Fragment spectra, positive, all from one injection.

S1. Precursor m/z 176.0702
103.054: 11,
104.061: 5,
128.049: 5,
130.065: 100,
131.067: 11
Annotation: Likely formula C10H9NO2 ([M+H]+, ion C10H10NO2+). Likely class: Indoles and derivatives. Confidence 0.99. Elutes at 198 s.
Peaks:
103.054 = C8H7+
128.049 = C9H6N+
130.065 = C9H8N+
Structure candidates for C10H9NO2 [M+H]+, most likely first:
0.35 Indole-3-acetic acid, O=C(O)Cc1c[nH]c2ccccc12
0.65 something else

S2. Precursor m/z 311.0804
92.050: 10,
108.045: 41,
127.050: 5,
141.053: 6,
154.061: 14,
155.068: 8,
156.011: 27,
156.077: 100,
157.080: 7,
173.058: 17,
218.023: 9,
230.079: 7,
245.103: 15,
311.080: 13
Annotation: Ion formula C12H15N4O4S+; adduct and structure open. Likely class: Benzene and substituted derivatives. Confidence 1.00. Elutes at 229 s.
Peaks:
92.050 = C6H6N+
108.045 = C6H6NO+
127.050 = C5H7N2O2+
154.061 = C6H8N3O2+
156.011 = C6H6NO2S+
156.077 = C6H10N3O2+
173.058 = C9H7N3O+•
218.023 = C6H8N3O4S+
245.103 = C12H13N4O2+
311.080 = C12H15N4O4S+ precursor

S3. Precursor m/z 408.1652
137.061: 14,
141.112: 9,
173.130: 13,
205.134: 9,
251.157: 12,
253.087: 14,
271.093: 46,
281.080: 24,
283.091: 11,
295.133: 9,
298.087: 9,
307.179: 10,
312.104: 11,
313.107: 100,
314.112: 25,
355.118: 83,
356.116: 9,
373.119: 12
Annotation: Ion formula C20H26NO8+; adduct and structure open. Confidence 0.94. Elutes at 231 s.
Peaks:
137.061 = C8H9O2+
295.133 = C19H19O3+
313.107 = C18H17O5+
355.118 = C20H19O6+

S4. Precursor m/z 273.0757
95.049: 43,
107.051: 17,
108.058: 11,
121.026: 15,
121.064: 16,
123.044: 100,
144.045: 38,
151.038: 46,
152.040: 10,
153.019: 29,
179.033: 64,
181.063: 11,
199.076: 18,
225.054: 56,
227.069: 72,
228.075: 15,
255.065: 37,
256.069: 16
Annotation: Ion formula C15H13O5+; adduct and structure open. Confidence 1.00. Elutes at 251 s.
Peaks:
95.049 = C6H7O+
108.058 = C7H8O+•
121.064 = C8H9O+
123.044 = C7H7O2+
153.019 = C7H5O4+
179.033 = C9H7O4+
199.076 = C13H11O2+
225.054 = C14H9O3+
255.065 = C15H11O4+
Structure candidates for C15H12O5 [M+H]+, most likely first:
0.35 BIDD:ER0071, O=C1c2c(O)cc(O)cc2OCC1c1ccc(O)cc1
0.08 6,7-dihydroxy-3-(3-hydroxyphenyl)-2,3-dihydrochromen-4-one, O=C1c2cc(O)c(O)cc2OCC1c1cccc(O)c1
0.57 something else

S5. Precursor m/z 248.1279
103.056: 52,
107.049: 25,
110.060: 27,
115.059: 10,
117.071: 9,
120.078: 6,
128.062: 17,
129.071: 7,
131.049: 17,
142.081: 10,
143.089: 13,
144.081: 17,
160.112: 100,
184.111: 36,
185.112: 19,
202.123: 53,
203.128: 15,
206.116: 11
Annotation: Likely formula C14H17NO3 ([M+H]+, ion C14H18NO3+). Likely class: Carboxylic acids and derivatives. Confidence 0.93. Elutes at 253 s.
Peaks:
107.049 = C7H7O+
110.060 = C6H8NO+
128.062 = C10H8+•
131.049 = C9H7O+
144.081 = C10H10N+
160.112 = C11H14N+
202.123 = C13H16NO+
Structure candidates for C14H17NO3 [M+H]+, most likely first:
0.45 2-(4-oxopent-2-en-2-ylamino)-3-phenylpropanoic acid, CC(=O)C=C(C)NC(Cc1ccccc1)C(=O)O
0.55 something else

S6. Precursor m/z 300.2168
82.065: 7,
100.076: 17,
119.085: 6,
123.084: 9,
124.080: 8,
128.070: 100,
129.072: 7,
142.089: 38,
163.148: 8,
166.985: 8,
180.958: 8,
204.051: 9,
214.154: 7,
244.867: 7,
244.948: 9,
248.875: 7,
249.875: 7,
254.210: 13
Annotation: Ion formula C16H30NO4+; adduct and structure open. Likely class: Carboxylic acids and derivatives. Confidence 0.99. Elutes at 270 s.
Peaks:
82.065 = C5H8N+
100.076 = C5H10NO+
119.085 = C9H11+
128.070 = C6H10NO2+
163.148 = C12H19+

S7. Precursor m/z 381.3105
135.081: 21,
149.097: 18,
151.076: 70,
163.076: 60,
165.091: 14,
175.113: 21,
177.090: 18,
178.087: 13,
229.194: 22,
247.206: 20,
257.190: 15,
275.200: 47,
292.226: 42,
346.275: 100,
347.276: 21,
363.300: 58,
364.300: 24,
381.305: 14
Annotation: Best ion formula, uncertain: C22H41N2O3+. Confidence 0.55. Elutes at 307 s.
Peaks:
135.081 = C9H11O+
149.097 = C10H13O+
151.076 = C9H11O2+
163.076 = C10H11O2+
165.091 = C10H13O2+
178.087 = C10H12NO2+
247.206 = C17H27O+
292.226 = C18H30NO2+
346.275 = C22H36NO2+
363.300 = C22H39N2O2+

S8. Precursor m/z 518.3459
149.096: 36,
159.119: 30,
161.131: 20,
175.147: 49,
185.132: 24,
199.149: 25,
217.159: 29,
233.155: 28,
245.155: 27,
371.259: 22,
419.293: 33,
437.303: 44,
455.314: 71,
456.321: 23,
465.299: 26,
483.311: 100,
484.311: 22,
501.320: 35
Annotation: Likely formula C30H44O6 ([M+NH4]+, ion C30H48NO6+). Confidence 0.97. Elutes at 338 s.
Peaks:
149.096 = C10H13O+
185.132 = C14H17+
199.149 = C15H19+
217.159 = C15H21O+
233.155 = C15H21O2+
245.155 = C16H21O2+
371.259 = C24H35O3+
437.303 = C29H41O3+
465.299 = C30H41O4+
483.311 = C30H43O5+
501.320 = C30H45O6+

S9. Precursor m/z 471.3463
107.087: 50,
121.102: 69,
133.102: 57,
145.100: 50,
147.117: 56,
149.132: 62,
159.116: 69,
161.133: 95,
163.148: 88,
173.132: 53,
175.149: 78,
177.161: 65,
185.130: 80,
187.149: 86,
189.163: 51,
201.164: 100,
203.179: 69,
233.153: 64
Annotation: Likely formula C30H46O4 ([M+H]+, ion C30H47O4+). Likely class: Prenol lipids. Confidence 0.91. Elutes at 338 s.
Peaks:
107.087 = C8H11+
121.102 = C9H13+
133.102 = C10H13+
145.100 = C11H13+
147.117 = C11H15+
149.132 = C11H17+
161.133 = C12H17+
163.148 = C12H19+
173.132 = C13H17+
175.149 = C13H19+
201.164 = C15H21+
203.179 = C15H23+

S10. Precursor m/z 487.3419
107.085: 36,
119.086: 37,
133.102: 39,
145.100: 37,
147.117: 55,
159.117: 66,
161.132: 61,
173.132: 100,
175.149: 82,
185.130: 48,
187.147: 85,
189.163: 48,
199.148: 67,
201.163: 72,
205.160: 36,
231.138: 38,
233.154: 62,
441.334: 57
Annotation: Ion formula C30H47O5+; adduct and structure open. Confidence 0.98. Elutes at 343 s.
Peaks:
107.085 = C8H11+
119.086 = C9H11+
133.102 = C10H13+
147.117 = C11H15+
159.117 = C12H15+
161.132 = C12H17+
173.132 = C13H17+
175.149 = C13H19+
199.148 = C15H19+
201.163 = C15H21+
205.160 = C14H21O+
231.138 = C15H19O2+
233.154 = C15H21O2+

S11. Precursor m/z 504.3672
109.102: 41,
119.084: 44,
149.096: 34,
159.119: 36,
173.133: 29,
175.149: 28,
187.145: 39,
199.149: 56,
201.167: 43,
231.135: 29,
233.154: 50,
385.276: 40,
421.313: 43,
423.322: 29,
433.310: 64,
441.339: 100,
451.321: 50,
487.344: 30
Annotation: Ion formula C30H50NO5+; adduct and structure open. Confidence 0.99. Elutes at 343 s.
Peaks:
109.102 = C8H13+
149.096 = C10H13O+
173.133 = C13H17+
175.149 = C13H19+
199.149 = C15H19+
233.154 = C15H21O2+
385.276 = C28H35N+•
433.310 = C30H41O2+
441.339 = C29H45O3+
451.321 = C30H43O3+
487.344 = C30H47O5+

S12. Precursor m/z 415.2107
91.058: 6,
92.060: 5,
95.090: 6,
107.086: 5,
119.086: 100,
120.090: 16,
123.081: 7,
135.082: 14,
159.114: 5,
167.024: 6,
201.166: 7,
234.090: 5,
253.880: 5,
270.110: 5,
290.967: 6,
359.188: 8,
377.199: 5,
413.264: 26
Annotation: Ion formula C24H31O6+; adduct and structure open. Confidence 0.94. Elutes at 345 s.
Peaks:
107.086 = C8H11+
119.086 = C9H11+
123.081 = C8H11O+

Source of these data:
Organism: Mus musculus
Instrument: impact
Material: caecum tissue
Health: healthy
Extract: methanol-water (1:1)
Method: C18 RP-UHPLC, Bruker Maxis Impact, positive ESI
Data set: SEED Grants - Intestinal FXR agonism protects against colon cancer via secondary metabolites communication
